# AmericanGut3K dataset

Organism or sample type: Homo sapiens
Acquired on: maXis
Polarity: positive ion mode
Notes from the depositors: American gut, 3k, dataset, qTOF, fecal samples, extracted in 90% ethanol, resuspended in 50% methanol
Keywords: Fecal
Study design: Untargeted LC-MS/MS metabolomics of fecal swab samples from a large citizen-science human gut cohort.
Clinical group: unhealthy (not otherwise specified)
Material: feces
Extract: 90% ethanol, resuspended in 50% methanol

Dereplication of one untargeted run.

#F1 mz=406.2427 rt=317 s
149.133,100(C11H17+) 329.193,27(C17H29O6+ (loss of C2H7NO2)) 269.174,11(C15H25O4+) 107.087,8 150.134,7 121.102,7(C9H13+) 93.070,6(C7H9+) 269.208,5 149.086,5 330.194,5
Likely formula C19H32O8 ([M+NH4]+, ion C19H36NO8+). Likely class: Carboxylic acids and derivatives. (p = 0.94)

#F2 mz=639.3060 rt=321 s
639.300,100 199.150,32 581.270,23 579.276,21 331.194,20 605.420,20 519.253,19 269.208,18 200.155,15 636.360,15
No confident match or formula.

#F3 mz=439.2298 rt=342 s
439.232,100(C21H36NaO8+ (precursor)) 379.212,22(C21H31O6+ (loss of H5NaO2)) 437.249,16 319.192,8(C19H27O4+) 199.172,5 177.164,5(C13H21+) 95.087,4 133.083,3 317.208,3(C18H30NaO3+) 437.200,3
Likely formula C21H36O8 ([M+Na]+, ion C21H36NaO8+). Likely class: Carboxylic acids and derivatives. (p = 0.95)

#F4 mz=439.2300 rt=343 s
439.230,100(C21H36NaO8+ (precursor)) 379.211,14(C21H31O6+ (loss of H5NaO2)) 437.250,9 319.187,7(C17H28NaO4+) 177.161,4 199.170,4(C12H23O2+) 380.215,3 109.099,2 320.192,2 437.193,2
Likely formula C21H36O8 ([M+Na]+, ion C21H36NaO8+). Likely class: Carboxylic acids and derivatives. (p = 0.95)

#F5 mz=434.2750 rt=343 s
177.164,100(C13H21+) 357.228,84(C19H33O6+ (loss of C2H7NO2)) 297.208,83(C20H27NO+•) 237.187,35 121.101,23(C9H13+) 93.071,14 109.103,14 217.196,13 81.070,12(C6H9+) 358.236,12
The ion is C21H40NO8+. Likely class: Carboxylic acids and derivatives. (p = 1.00)

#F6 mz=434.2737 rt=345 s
177.164,100(C13H21+) 357.227,67(C19H33O6+ (loss of C2H7NO2)) 297.207,63(C17H29O4+) 237.184,43(C15H25O2+) 121.100,31(C9H13+) 109.100,28(C8H13+) 358.240,18 217.195,14(C16H25+) 377.228,13 81.070,12(C6H9+)
Likely formula C21H36O8 ([M+NH4]+, ion C21H40NO8+). Likely class: Carboxylic acids and derivatives. (p = 0.95).
Candidates for C21H36O8 [M+NH4]+, with the chance of each: 0.07 [7-acetyloxy-4,4-bis(3-acetyloxypropyl)heptyl] acetate, CC(=O)OCCCC(CCCOC(C)=O)(CCCOC(C)=O)CCCOC(C)=O; 0.05 [(2S,3S,4R)-2,3,4-triacetyloxytridecyl] acetate, CCCCCCCCCC(OC(C)=O)C(OC(C)=O)C(COC(C)=O)OC(C)=O; 0.88 other

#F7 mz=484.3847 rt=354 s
467.357,100(C24H51O8+ (loss of NH3)) 484.386,83(C24H54NO8+ (precursor)) 133.085,60 327.200,57(C14H31O8+) 89.060,46(C4H9O2+) 177.114,25 468.357,17 85.101,12(C6H13+) 469.362,10 328.203,9
The ion is C24H54NO8+. Likely class: Organooxygen compounds. (p = 0.99)

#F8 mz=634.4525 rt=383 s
634.453,100(C33H64NO10+ (precursor)) 133.085,28 617.424,24(C33H61O10+ (loss of NH3)) 89.060,19(C4H9O2+) 177.111,15 631.439,13 247.205,13(C17H27O+) 618.429,12 291.232,12(C19H31O2+) 632.387,8
The ion is C33H64NO10+. (p = 0.93)

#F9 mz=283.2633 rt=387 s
265.253,100(C18H33O+ (loss of H2O)) 247.242,84(C18H31+ (loss of 2 H2O)) 135.116,45(C10H15+) 83.085,44(C6H11+) 149.133,42(C11H17+) 167.144,38(C11H19O+) 139.111,34(C9H15O+) 153.126,33(C10H17O+) 177.165,32 95.085,32(C7H11+)
The ion is C18H35O2+. (p = 1.00)

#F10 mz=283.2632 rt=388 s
265.252,100(C18H33O+ (loss of H2O)) 247.242,87(C18H31+ (loss of 2 H2O)) 85.101,44(C6H13+) 135.117,41(C10H15+) 83.086,35(C6H11+) 149.133,34(C11H17+) 139.112,31(C9H15O+) 167.143,29(C11H19O+) 177.164,28 153.127,27(C10H17O+)
The ion is C18H35O2+. (p = 1.00)

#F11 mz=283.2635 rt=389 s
265.253,100(C18H33O+ (loss of H2O)) 247.242,93(C18H31+ (loss of 2 H2O)) 149.132,40(C11H17+) 139.112,37(C9H15O+) 125.096,33(C8H13O+) 153.127,32(C10H17O+) 135.116,32(C10H15+) 83.086,31(C6H11+) 163.148,30 85.102,30(C6H13+)
The ion is C18H35O2+. (p = 1.00)

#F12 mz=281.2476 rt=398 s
141.127,100(C9H17O+) 281.248,49(C18H33O2+ (precursor)) 81.069,41(C6H9+) 253.252,30(C17H33O+ (loss of CO)) 111.117,27(C8H15+) 83.084,27 123.115,25 95.086,25(C7H11+) 245.229,23 263.235,19(C18H31O+ (loss of H2O))
The ion is C18H33O2+. (p = 1.00)

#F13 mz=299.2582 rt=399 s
299.258,100(C18H35O3+ (precursor)) 141.127,28(C9H17O+) 253.253,23(C17H33O+ (loss of CH2O2)) 281.247,22(C18H33O2+ (loss of H2O)) 263.236,18(C18H31O+ (loss of 2 H2O)) 97.101,13(C7H13+) 245.225,11(C18H29+ (loss of 3 H2O)) 111.117,10(C8H15+) 83.085,9(C6H11+) 125.132,7(C9H17+)
The ion is C18H35O3+. Likely class: Fatty Acyls. (p = 1.00)

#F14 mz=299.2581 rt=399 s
299.258,100(C18H35O3+ (precursor)) 141.127,35(C9H17O+) 263.237,24(C18H31O+ (loss of 2 H2O)) 281.246,20(C18H33O2+ (loss of H2O)) 253.254,18 245.228,12 95.085,12(C7H11+) 97.100,10(C7H13+) 123.116,10(C9H15+) 83.086,10(C6H11+)
The ion is C18H35O3+. Likely class: Fatty Acyls. (p = 1.00)

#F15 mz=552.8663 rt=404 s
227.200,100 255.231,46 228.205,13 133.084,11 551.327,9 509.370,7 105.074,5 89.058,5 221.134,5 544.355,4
Unknown.

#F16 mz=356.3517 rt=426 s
338.341,100(C22H44NO+ (loss of H2O)) 109.103,19 339.347,17 331.305,17 85.066,14 147.088,11 103.060,11 113.077,11 135.116,10(C10H15+) 99.061,9
The ion is C22H46NO2+. (p = 0.99)

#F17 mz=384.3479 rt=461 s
338.341,100(C22H44NO+ (loss of CH2O2)) 321.317,19 97.101,18(C7H13+) 128.106,13(C7H14NO+) 339.342,12 114.094,10 83.087,10 340.359,10 236.926,9 137.137,9
The ion is C23H46NO3+. (p = 0.99).
Candidates for C23H45NO3 [M+H]+, with the chance of each: 0.06 Serinolamide A, CCCCCCCCCCCCCC=CCCC(=O)N(C)C(CO)COC; 0.04 5-(octadecylamino)-5-oxopentanoic acid, CCCCCCCCCCCCCCCCCCNC(=O)CCCC(=O)O; 0.90 other

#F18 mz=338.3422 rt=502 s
338.343,100(C22H44NO+ (precursor)) 321.316,17(C22H41O+ (loss of NH3)) 303.303,7(C22H39+ (loss of H2O + NH3)) 111.118,6 125.095,5(C8H13O+) 83.085,5(C6H11+) 268.266,5 322.320,5 97.101,4(C7H13+) 149.129,4
Likely formula C22H43NO ([M+H]+, ion C22H44NO+). Likely class: Fatty Acyls. (p = 0.94)
